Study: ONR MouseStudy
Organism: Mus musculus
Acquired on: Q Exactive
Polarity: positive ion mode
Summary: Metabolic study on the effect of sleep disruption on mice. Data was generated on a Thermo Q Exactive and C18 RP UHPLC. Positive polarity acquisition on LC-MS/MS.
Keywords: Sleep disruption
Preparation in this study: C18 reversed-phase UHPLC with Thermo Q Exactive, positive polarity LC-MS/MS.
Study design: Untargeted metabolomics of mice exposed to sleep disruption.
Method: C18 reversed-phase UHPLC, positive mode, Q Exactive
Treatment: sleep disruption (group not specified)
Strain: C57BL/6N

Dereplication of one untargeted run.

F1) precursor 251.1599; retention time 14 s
5–30 % | 102.055 [C4H8NO2+], 130.086 [C6H12NO2+], 131.001, 144.020, 145.016, 148.015, 149.011, 198.112 [C10H16NO3+ (loss of 2 H2O + NH3)], 215.139 [C10H19N2O3+ (loss of 2 H2O)], 216.087, 216.123 [C10H18NO4+ (loss of H2O + NH3)], 233.149 [C10H21N2O4+ (loss of H2O)], 234.097, 234.133 [C10H20NO5+ (loss of NH3)], 236.052
> 30 % | 72.081 [C4H10N+], 84.081 [C5H10N+], 251.160 [precursor]
Annotation: Likely formula C10H22N2O5 ([M+H]+, ion C10H23N2O5+).

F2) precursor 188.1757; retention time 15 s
≤ 5 % | 58.066 [C3H8N+], 60.081, 72.045 [C3H6NO+], 73.084, 84.081 [C5H10N+], 86.060, 101.079, 112.112 [C7H14N+ (loss of C2H8N2O)], 130.050, 130.086, 131.118 [C6H15N2O+ (loss of C3H7N)], 172.153
5–30 % | 114.091 [C6H12NO+ (loss of C3H10N2)], 117.102 [C5H13N2O+ (loss of C4H9N)]
> 30 % | 72.081 [C4H10N+], 100.076 [C5H10NO+ (loss of C4H12N2)], 171.149 [C9H19N2O+ (loss of NH3)], 188.176 [precursor]
Annotation: [M+H]+, C9H21N3O, CC(=O)NCCCNCCCCN, N1-Acetylspermidine [level 2] Stereochemistry is not determined. Compound class: Carboximidic acids and derivatives.

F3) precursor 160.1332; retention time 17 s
≤ 5 % | 58.066 [C3H8N+], 59.050 [C3H7O+], 59.073, 70.065 [C4H8N+ (loss of C4H10O2)], 72.081 [C4H10N+ (loss of C4H8O2)], 83.049 [C5H7O+ (loss of C3H11NO)], 86.096 [C5H12N+ (loss of C3H6O2)], 96.081 [C6H10N+ (loss of C2H8O2)], 114.091 [C6H12NO+ (loss of C2H6O)], 142.086, 142.123 [C8H16NO+ (loss of H2O)], 144.102 [C7H14NO2+ (loss of CH4)], 151.045
5–30 % | 55.055 [C4H7+], 60.081 [C3H10N+], 101.060 [C5H9O2+ (loss of C3H9N)], 133.034
> 30 % | 160.133 [precursor]
Annotation: Composition C8H18NO2+; not identified further.

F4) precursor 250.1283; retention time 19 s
≤ 5 % | 55.055, 84.081 [C5H10N+], 118.086 [C5H12NO2+], 130.086 [C6H12NO2+], 132.065, 136.076 [C8H10NO+], 142.086 [C7H12NO2+], 150.091 [C9H12NO+]
5–30 % | 97.028 [C5H5O2+], 100.076 [C5H10NO+], 101.060, 112.076 [C6H10NO+], 178.086 [C10H12NO2+ (loss of H8O4)], 196.097 [C10H14NO3+ (loss of 3 H2O)], 214.107 [C10H16NO4+ (loss of 2 H2O)], 233.121, 250.128 [precursor]
> 30 % | 232.118 [C10H18NO5+ (loss of H2O)]
Annotation: Level 3: related to the [M+H]+ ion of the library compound, CC(CO)NC(C=O)C(O)C(O)C(O)CO, with +C (+12.0000 Da). That gives C10H19NO6 ([M+H]+). The formula is firmer than the structure.

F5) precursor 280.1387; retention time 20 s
5–30 % | 72.081 [C4H10N+], 81.034 [C5H5O+], 84.081 [C5H10N+], 97.028 [C5H5O2+], 101.060 [C5H9O2+], 112.076 [C6H10NO+], 118.086 [C5H12NO2+], 180.065 [C9H10NO3+], 196.097 [C10H14NO3+ (loss of CH8O4)], 216.123 [C10H18NO4+ (loss of CH2O2 + H2O)], 226.071, 244.081, 244.118 [C11H18NO5+ (loss of 2 H2O)], 262.093, 263.132, 280.138 [precursor]
> 30 % | 130.086 [C6H12NO2+], 262.128 [C11H20NO6+ (loss of H2O)]
Annotation: Likely formula C11H21NO7 ([M+H]+, ion C11H22NO7+).
Structure candidates for C11H21NO7 [M+H]+, most likely first: N-(1-Deoxy-1-fructosyl)valine, CC(C)C(NCC1(O)OC(CO)C(O)C1O)C(=O)O, p=5%; CC(C)C(NCC(=O)C(O)C(O)C(O)CO)C(=O)O, p=4%; CC(C)C(NC(C=O)C(O)C(O)C(O)CO)C(=O)O, p=3%; N-(1-deoxy-fructopyranos-1-yl)-valine betaine, CC(C)C(NCC1(O)OCC(O)C(O)C1O)C(=O)O, p=3%; something else, p=85%

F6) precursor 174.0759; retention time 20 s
≤ 5 % | 55.055, 70.065, 72.081, 84.044, 100.076, 111.055, 112.075, 114.055, 114.091, 116.070, 128.107, 129.066, 130.050, 157.061
5–30 % | 82.065 [C5H8N+ (loss of C2H4O4)], 129.074, 174.076 [precursor]
> 30 % | 128.070 [C6H10NO2+ (loss of CH2O2)]
Annotation: Composition C7H12NO4+; not identified further. Class: Carboxylic acids and derivatives.

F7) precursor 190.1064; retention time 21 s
≤ 5 % | 121.966
5–30 % | 55.055 [C4H7+], 72.081 [C4H10N+], 84.081 [C5H10N+], 90.055 [C3H8NO2+], 98.096 [C6H12N+ (loss of C2H4O4)], 101.060 [C5H9O2+ (loss of C3H7NO2)], 102.055 [C4H8NO2+ (loss of C4H8O2)], 112.076 [C6H10NO+ (loss of C2H6O3)], 126.091 [C7H12NO+ (loss of CH2O2 + H2O)], 130.086 [C6H12NO2+ (loss of C2H4O2)], 131.053, 144.113, 148.060 [C5H10NO4+ (loss of C3H6)], 190.107 [precursor]
> 30 % | 84.044 [C4H6NO+], 130.050 [C5H8NO3+ (loss of C3H8O)], 144.102 [C7H14NO2+ (loss of CH2O2)]
Annotation: Composition C8H16NO4+; not identified further. Class: Carboxylic acids and derivatives.

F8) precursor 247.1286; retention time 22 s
5–30 % | 55.055 [C4H7+], 56.050 [C3H6N+], 72.081 [C4H10N+], 82.065 [C5H8N+], 85.029 [C4H5O2+], 86.097 [C5H12N+], 130.050 [C5H8NO3+], 166.086 [C9H12NO2+ (loss of CH7NO3)], 184.097 [C9H14NO3+ (loss of CH5NO2)], 212.092 [C10H14NO4+ (loss of H2O + NH3)], 229.118 [C10H17N2O4+ (loss of H2O)], 231.106
> 30 % | 84.045 [C4H6NO+], 100.076 [C5H10NO+], 101.060 [C5H9O2+], 118.086 [C5H12NO2+], 230.102 [C10H16NO5+ (loss of NH3)], 247.129 [precursor]
Annotation: Composition C10H19N2O5+; not identified further. Class: Carboxylic acids and derivatives.

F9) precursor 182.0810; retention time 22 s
≤ 5 % | 87.044, 95.049 [C6H7O+ (loss of C3H5NO2)], 96.044, 110.060, 120.052, 121.065 [C8H9O+ (loss of CH3NO2)], 124.047, 148.047, 154.072
5–30 % | 91.054 [C7H7+ (loss of C2H5NO3)], 119.049 [C8H7O+ (loss of CH5NO2)], 137.079, 147.044 [C9H7O2+ (loss of H2O + NH3)], 166.058, 182.081 [precursor]
> 30 % | 123.044 [C7H7O2+ (loss of C2H5NO)], 136.076 [C8H10NO+ (loss of CH2O2)], 165.055 [C9H9O3+ (loss of NH3)]
Annotation: Neutral formula C9H11NO3 ([M+H]+); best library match Tyrosine, SMILES NC(Cc1ccc(O)cc1)C(=O)O. Belongs to Organic acids and derivatives > Carboxylic acids and derivatives.

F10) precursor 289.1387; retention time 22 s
5–30 % | 70.065 [C4H8N+], 72.081 [C4H10N+], 84.081 [C5H10N+], 100.076 [C5H10NO+], 116.071 [C5H10NO2+], 163.087 [C9H11N2O+], 175.087 [C10H11N2O+], 189.102 [C11H13N2O+], 193.097 [C10H13N2O2+ (loss of C2H8O4)], 198.076 [C9H12NO4+ (loss of C3H9NO2)], 217.097 [C12H13N2O2+ (loss of H8O4)], 235.108 [C12H15N2O3+ (loss of 3 H2O)], 236.091 [C12H14NO4+ (loss of 2 H2O + NH3)], 253.118 [C12H17N2O4+ (loss of 2 H2O)], 254.101 [C12H16NO5+ (loss of H2O + NH3)], 271.129 [C12H19N2O5+ (loss of H2O)], 272.108
> 30 % | 289.139 [precursor]
Annotation: Likely formula C12H20N2O6 ([M+H]+, ion C12H21N2O6+). Class: Diazines.
Structure candidates for C12H20N2O6 [M+H]+, most likely first: 4-[6-(2,3,4-trihydroxybutyl)pyrazin-2-yl]butane-1,2,3-triol, OCC(O)C(O)Cc1cncc(CC(O)C(O)CO)n1, p=8%; 4-[5-(2,3,4-trihydroxybutyl)pyrazin-2-yl]butane-1,2,3-triol, OCC(O)C(O)Cc1cnc(CC(O)C(O)CO)cn1 (in silico), p=6%; 1-[5-(3,4-dihydroxybutyl)pyrazin-2-yl]butane-1,2,3,4-tetrol, OCC(O)CCc1cnc(C(O)C(O)C(O)CO)cn1, p=5%; something else, p=81%

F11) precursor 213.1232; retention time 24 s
≤ 5 % | 71.069, 87.044 [C4H7O2+], 98.060, 126.055 [C6H8NO2+ (loss of C4H9NO)], 126.075, 152.071 [C8H10NO2+ (loss of C2H7NO)], 166.086, 166.098
5–30 % | 84.081 [C5H10N+], 116.071 [C5H10NO2+ (loss of C5H7NO)], 153.066 [C7H9N2O2+ (loss of C3H8O)], 168.065 [C8H10NO3+ (loss of C2H7N)], 194.081, 196.080
> 30 % | 70.065 [C4H8N+], 125.071 [C6H9N2O+ (loss of C4H8O2)], 195.076, 213.123 [precursor]
Annotation: Likely formula C10H16N2O3 ([M+H]+, ion C10H17N2O3+). Class: Carboxylic acids and derivatives.
Structure candidates for C10H16N2O3 [M+H]+, most likely first: Pro-Pro, O=C(O)C1CCCN1C(=O)C1CCCN1, p=22%; something else, p=78%

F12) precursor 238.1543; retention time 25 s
5–30 % | 70.065 [C4H8N+], 84.081 [C5H10N+], 86.097 [C5H12N+], 110.071 [C5H8N3+], 132.081 [C9H10N+], 136.076 [C8H10NO+], 147.064, 165.055, 175.120, 193.096 [C10H13N2O2+ (loss of C2H7N)], 221.128 [C12H17N2O2+ (loss of NH3)]
> 30 % | 58.066 [C3H8N+], 72.081 [C4H10N+], 101.107 [C5H13N2+], 146.060 [C9H8NO+ (loss of C3H12N2O)], 150.055 [C8H8NO2+ (loss of C4H12N2)], 176.071, 238.156 [precursor]
Annotation: Likely formula C12H19N3O2 ([M+H]+, ion C12H20N3O2+).

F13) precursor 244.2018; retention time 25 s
≤ 5 % | 72.081, 84.044, 101.079, 115.095, 128.071, 198.125, 227.103
5–30 % | 70.065 [C4H8N+], 84.081 [C5H10N+], 86.060 [C4H8NO+], 86.097 [C5H12N+], 116.071 [C5H10NO2+], 128.107 [C7H14NO+], 132.066, 227.176 [C12H23N2O2+ (loss of NH3)]
> 30 % | 100.076 [C5H10NO+], 114.091 [C6H12NO+], 244.202 [precursor]
Annotation: Composition C12H26N3O2+; not identified further. Class: Carboxylic acids and derivatives.

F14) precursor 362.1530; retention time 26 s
5–30 % | 70.066 [C4H8N+], 84.045 [C4H6NO+], 84.081 [C5H10N+], 88.039 [C3H6NO2+], 116.071 [C5H10NO2+], 118.086 [C5H12NO2+], 129.102 [C6H13N2O+], 130.050 [C5H8NO3+], 132.102 [C6H14NO2+], 133.061 [C4H9N2O3+], 152.057 [C7H8N2O2+•], 183.113 [C9H15N2O2+], 187.108 [C8H15N2O3+], 201.123 [C9H17N2O3+], 229.119 [C10H17N2O4+], 249.072 [C8H13N2O7+]
> 30 % | 72.081 [C4H10N+], 86.097 [C5H12N+]
Annotation: Likely formula C14H23N3O8 ([M+H]+, ion C14H24N3O8+).
Structure candidates for C14H23N3O8 [M+H]+, most likely first: Leu-Asp-Asp, CC(C)CC(N)C(=O)NC(CC(=O)O)C(=O)NC(CC(=O)O)C(=O)O, p=6%; Ile-Asp-Asp, CCC(C)C(N)C(=O)NC(CC(=O)O)C(=O)NC(CC(=O)O)C(=O)O, p=5%; something else, p=89%

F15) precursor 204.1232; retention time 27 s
≤ 5 % | 86.060, 102.055 [C4H8NO2+], 140.071 [C7H10NO2+ (loss of C2H8O2)], 144.066 [C6H10NO3+ (loss of C3H8O)], 186.076
5–30 % | 84.045 [C4H6NO+], 84.081 [C5H10N+], 86.097 [C5H12N+], 88.039 [C3H6NO2+], 98.096 [C6H12N+], 112.112 [C7H14N+ (loss of C2H4O4)], 120.081 [C8H10N+ (loss of CH8O4)], 130.050 [C5H8NO3+ (loss of C4H10O)], 140.107 [C8H14NO+ (loss of CH2O2 + H2O)], 144.102 [C7H14NO2+ (loss of C2H4O2)], 159.121, 204.122 [precursor]
> 30 % | 158.118 [C8H16NO2+ (loss of CH2O2)]
Annotation: Composition C9H18NO4+; not identified further. Class: Carboxylic acids and derivatives.

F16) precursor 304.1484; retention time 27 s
5–30 % | 70.065 [C4H8N+], 84.045 [C4H6NO+], 100.076 [C5H10NO+], 114.055 [C5H8NO2+], 130.050 [C5H8NO3+], 158.118 [C8H16NO2+], 171.113 [C8H15N2O2+], 187.071 [C7H11N2O4+], 286.140 [C12H20N3O5+ (loss of H2O)]
> 30 % | 72.081 [C4H10N+], 84.081 [C5H10N+], 86.097 [C5H12N+], 110.071 [C5H8N3+], 118.086 [C5H12NO2+], 129.102 [C6H13N2O+], 143.118 [C7H15N2O+], 175.108 [C7H15N2O3+], 185.092 [C8H13N2O3+]
Annotation: Likely formula C12H21N3O6 ([M+H]+, ion C12H22N3O6+).

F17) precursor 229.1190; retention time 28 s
5–30 % | 84.045 [C4H6NO+], 115.087 [C5H11N2O+], 139.039 [C7H7O3+ (loss of C3H10N2O)], 142.086 [C7H12NO2+ (loss of C3H5NO2)], 168.102 [C9H14NO2+ (loss of CH3NO2)], 182.081 [C9H12NO3+ (loss of CH5NO)], 193.097 [C10H13N2O2+ (loss of 2 H2O)]
> 30 % | 70.065 [C4H8N+], 72.081 [C4H10N+], 84.081 [C5H10N+], 86.060 [C4H8NO+], 86.097 [C5H12N+], 98.060 [C5H8NO+], 100.076 [C5H10NO+], 194.081 [C10H12NO3+ (loss of H2O + NH3)], 211.108 [C10H15N2O3+ (loss of H2O)], 212.091 [C10H14NO4+ (loss of NH3)], 229.119 [precursor]
Annotation: Composition C10H17N2O4+; not identified further.

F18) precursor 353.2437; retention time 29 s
5–30 % | 72.081 [C4H10N+], 81.034 [C5H5O+], 84.045 [C4H6NO+], 86.097 [C5H12N+], 109.028 [C6H5O2+], 110.071, 116.071 [C5H10NO2+], 128.071 [C6H10NO2+], 129.102 [C6H13N2O+], 130.050 [C5H8NO3+], 136.076 [C8H10NO+], 156.077, 290.211 [C18H28NO2+ (loss of CH5NO2)], 335.233 [C19H31N2O3+ (loss of H2O)]
> 30 % | 70.065 [C4H8N+], 84.081 [C5H10N+], 130.086 [C6H12NO2+], 353.244 [precursor]
Annotation: Likely formula C19H32N2O4 ([M+H]+, ion C19H33N2O4+).

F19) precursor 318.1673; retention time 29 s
5–30 % | 70.065 [C4H8N+], 84.045 [C4H6NO+], 102.055 [C4H8NO2+], 116.071 [C5H10NO2+], 121.065 [C8H9O+], 129.102 [C6H13N2O+], 130.050 [C5H8NO3+], 130.086 [C6H12NO2+], 143.118 [C7H15N2O+], 144.102 [C7H14NO2+], 148.060 [C5H10NO4+], 157.134 [C8H17N2O+], 171.149 [C9H19N2O+], 205.082 [C7H13N2O5+], 229.118 [C10H17N2O4+ (loss of C3H7NO2)]
> 30 % | 72.081 [C4H10N+], 84.081 [C5H10N+], 86.097 [C5H12N+]
Annotation: Likely formula C13H23N3O6 ([M+H]+, ion C13H24N3O6+).

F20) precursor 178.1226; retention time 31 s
≤ 5 % | 70.065 [C4H8N+], 86.097 [C5H12N+ (loss of C6H4O)], 117.034, 118.032, 120.053, 128.951, 132.081 [C9H10N+ (loss of C2H6O)], 137.060, 147.044, 160.040, 161.080
5–30 % | 58.066 [C3H8N+], 84.081 [C5H10N+ (loss of C6H6O)], 91.054 [C7H7+ (loss of C4H9NO)], 145.028, 160.076
> 30 % | 119.049 [C8H7O+ (loss of C3H9N)], 178.123 [precursor]
Annotation: Composition C11H16NO+; not identified further.
Structure candidates for C11H16NO [M]+, most likely first: (2-formylphenyl)methyl-trimethylazanium, C[N+](C)(C)Cc1ccccc1C=O, p=40%; trimethyl(phenacyl)azanium, C[N+](C)(C)CC(=O)c1ccccc1, p=23%; something else, p=37%

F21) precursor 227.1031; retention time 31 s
≤ 5 % | 74.024, 84.081 [C5H10N+], 85.048, 111.044, 168.029, 200.055, 210.095
5–30 % | 117.074, 138.055 [C7H8NO2+ (loss of C3H7NO2)], 139.039 [C7H7O3+ (loss of C3H8N2O)], 154.050 [C7H8NO3+ (loss of C3H7NO)], 181.097 [C9H13N2O2+ (loss of CH2O2)], 182.045 [C8H8NO4+ (loss of C2H7N)], 209.092 [C10H13N2O3+ (loss of H2O)], 227.103 [precursor]
> 30 % | 70.065 [C4H8N+ pyrrolinium (proline/pyrrolidine immonium)], 84.045 [C4H6NO+], 116.071 [C5H10NO2+]
Annotation: C10H14N2O4, seen as [M+H]+. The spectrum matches PyroGlu-Pro, O=C1CCC(C(=O)N2CCCC2C(=O)O)N1 (MSI level 2). Compound class: Organic acids and derivatives / Carboxylic acids and derivatives.

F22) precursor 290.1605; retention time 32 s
5–30 % | 60.081 [C3H10N+], 70.065 [C4H8N+], 84.081 [C5H10N+], 86.097 [C5H12N+], 100.076 [C5H10NO+], 101.060 [C5H9O2+], 116.071 [C5H10NO2+], 118.086 [C5H12NO2+], 127.050, 143.118, 146.081 [C6H12NO3+], 213.076 [C10H13O5+ (loss of C3H11NO)], 231.086 [C10H15O6+ (loss of C3H9N)]
> 30 % | 72.081 [C4H10N+], 85.029 [C4H5O2+], 111.044 [C6H7O2+], 129.055 [C6H9O3+], 290.160 [precursor]
Annotation: Level 3: CAR 6:1;O2 | C13H23NO6 | [M+H]+. The places of the oxygens and of any double bond are not determined.

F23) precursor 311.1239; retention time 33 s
5–30 % | 70.065, 84.081, 119.049 [C8H7O+], 123.044 [C7H7O2+], 130.050 [C5H8NO3+], 137.079, 147.044 [C9H7O2+], 166.059, 183.085, 202.086 [C12H12NO2+], 213.123, 248.091 [C13H14NO4+ (loss of CH5NO2)], 294.097 [C14H16NO6+ (loss of NH3)], 311.123 [precursor]
> 30 % | 84.045 [C4H6NO+], 136.076 [C8H10NO+], 165.055 [C9H9O3+], 182.081 [C9H12NO3+]
Annotation: Level 3: C14H18N2O6 | [M+H]+ | Glutamyltyrosine or isomer | C(Cc1ccc(O)cc1)(N=C(O)CCC(N)C(=O)O)C(=O)O Ambiguous: alpha-Glutamyl-Tyrosine (NC(CCC(=O)O)C(O)=NC(Cc1ccc(O)cc1)C(=O)O) fits too. Compound class: Carboxylic acids and derivatives.

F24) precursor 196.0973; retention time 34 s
≤ 5 % | 61.011, 70.065 [C4H8N+], 84.081 [C5H10N+], 88.039 [C3H6NO2+], 89.060 [C4H9O2+], 126.022, 137.060 [C8H9O2+ (loss of C2H5NO)], 150.091 [C9H12NO+ (loss of CH2O2)], 167.034, 168.102 [C9H14NO2+ (loss of CO)], 179.118, 180.065 [C9H10NO3+ (loss of CH4)]
5–30 % | 96.044 [C5H6NO+], 102.037, 124.076 [C7H10NO+ (loss of C3H4O2)], 148.043, 178.086 [C10H12NO2+ (loss of H2O)]
> 30 % | 196.097 [precursor]
Annotation: Composition C10H14NO3+; not identified further.

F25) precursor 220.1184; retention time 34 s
≤ 5 % | 69.070 [C5H9+], 91.058, 95.049 [C6H7O+], 173.129
5–30 % | 60.045, 72.045 [C3H6NO+], 85.065 [C5H9O+], 86.097 [C5H12N+], 98.024 [C4H4NO2+], 103.075 [C5H11O2+], 116.034 [C4H6NO3+], 124.076 [C7H10NO+ (loss of C2H8O4)], 132.102, 142.086 [C7H12NO2+ (loss of C2H6O3)], 184.097 [C9H14NO3+ (loss of 2 H2O)], 202.107 [C9H16NO4+ (loss of H2O)], 220.118 [precursor]
> 30 % | 90.055 [C3H8NO2+]
Annotation: [M+H]+, C9H17NO5, CC(C)(CO)C(O)C(=O)NCCC(=O)O, pantothenic acid [level 2]. Belongs to Organic oxygen compounds > Organooxygen compounds.

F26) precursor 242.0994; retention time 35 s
≤ 5 % | 72.081 [C4H10N+], 84.045 [C4H6NO+], 116.071 [C5H10NO2+], 126.055 [C6H8NO2+], 130.086 [C6H12NO2+], 165.090, 180.065, 195.070, 225.125
5–30 % | 70.065 [C4H8N+], 84.081 [C5H10N+], 86.097 [C5H12N+], 112.037 [C3H7NNaO2+], 153.052 [C6H10NaO3+ (loss of C3H7NO2)], 197.128, 210.088, 224.090 [C9H15NNaO4+ (loss of H2O)]
> 30 % | 242.099 [precursor]
Annotation: Likely formula C9H17NO5 ([M+Na]+, ion C9H17NNaO5+).
Structure candidates for C9H17NO5 [M+Na]+, most likely first: pantothenic acid, CC(C)(CO)C(O)C(=O)NCCC(=O)O, p=28%; something else, p=72%

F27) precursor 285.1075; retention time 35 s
5–30 % | 70.065 [C4H8N+], 84.081 [C5H10N+], 110.071, 116.071 [C5H10NO2+], 136.076 [C8H10NO+], 207.077 [C10H11N2O3+ (loss of C2H6O3)], 209.064, 210.088 [C11H14O4+•], 238.155, 251.074, 254.077
> 30 % | 180.066 [C9H10NO3+], 182.081 [C9H12NO3+], 208.061 [C10H10NO4+ (loss of C2H7NO2)], 222.076 [C11H12NO4+ (loss of CH5NO2)], 225.087 [C10H13N2O4+ (loss of C2H4O2)], 232.060 [C12H10NO4+ (loss of 2 H2O + NH3)], 250.071 [C12H12NO5+ (loss of H2O + NH3)]
Annotation: Composition C12H17N2O6+; not identified further.

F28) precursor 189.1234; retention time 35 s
≤ 5 % | 70.065, 72.081, 84.045, 84.081, 120.081, 133.105, 142.086, 172.097, 189.124 [precursor]
5–30 % | 69.070 [C5H9+], 75.056 [C2H7N2O+], 87.100, 100.076 [C5H10NO+ (loss of C3H7NO2)], 121.966, 144.122
> 30 % | 86.097 [C5H12N+], 132.102 [C6H14NO2+ (loss of C2H3NO)], 143.118 [C7H15N2O+ (loss of CH2O2)]
Annotation: Likely formula C8H16N2O3 ([M+H]+, ion C8H17N2O3+). Class: Carboxylic acids and derivatives.
Structure candidates for C8H16N2O3 [M+H]+, most likely first: Gly-Ile, CCC(C)C(NC(=O)CN)C(=O)O, p=15%; Gly-Leu, CC(C)CC(NC(=O)CN)C(=O)O, p=12%; something else, p=73%

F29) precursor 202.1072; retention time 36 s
5–30 % | 70.065 [C4H8N+], 84.081 [C5H10N+], 100.076 [C5H10NO+], 112.076 [C6H10NO+ (loss of C3H6O3)], 121.065 [C8H9O+ (loss of CH7NO3)], 122.060 [C7H8NO+ (loss of C2H8O3)], 124.076 [C7H10NO+ (loss of C2H6O3)], 139.076 [C8H11O2+ (loss of CH5NO2)], 142.086 [C7H12NO2+ (loss of C2H4O2)], 142.123, 156.138, 157.134, 158.081 [C7H12NO3+ (loss of C2H4O)], 184.097 [C9H14NO3+ (loss of H2O)], 202.108 [precursor]
> 30 % | 72.081 [C4H10N+], 86.097 [C5H12N+], 132.102 [C6H14NO2+ (loss of C3H2O2)]
Annotation: Composition C9H16NO4+; not identified further.
